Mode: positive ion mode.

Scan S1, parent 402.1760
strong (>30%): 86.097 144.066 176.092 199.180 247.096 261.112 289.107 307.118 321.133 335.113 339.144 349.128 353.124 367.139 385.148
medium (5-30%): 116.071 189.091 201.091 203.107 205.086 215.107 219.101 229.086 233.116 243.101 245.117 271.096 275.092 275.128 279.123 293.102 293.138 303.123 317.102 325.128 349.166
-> Ion formula C18H28NO9+; adduct and structure open. Estimated probability 0.98. RT 4.9 min.
Peak assignments: 367.139 = C18H23O8+; 353.124 = C17H21O8+; 349.128 = C18H21O7+; 339.144 = C17H23O7+; 335.113 = C17H19O7+; 325.128 = C16H21O7+; 321.133 = C17H21O6+; 317.102 = C17H17O6+; 307.118 = C16H19O6+; 303.123 = C17H19O5+; 293.138 = C16H21O5+; 293.102 = C15H17O6+; 289.107 = C16H17O5+; 279.123 = C15H19O5+; 275.128 = C16H19O4+; 275.092 = C15H15O5+; 271.096 = C16H15O4+; 261.112 = C15H17O4+; 243.101 = C15H15O3+; 219.101 = C13H15O3+; 215.107 = C14H15O2+; 205.086 = C12H13O3+; 203.107 = C13H15O2+; 201.091 = C13H13O2+; 189.091 = C12H13O2+; 176.092 = C7H14NO4+

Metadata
Source given for the study: environmental samples
Acquired on: Q Exactive
Material: seawater dissolved organic matter
Extract: solid-phase extraction, PPL cartridge
Setting: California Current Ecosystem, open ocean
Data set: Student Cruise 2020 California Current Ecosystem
Tags: DOM, Ocean, CCE
MassIVE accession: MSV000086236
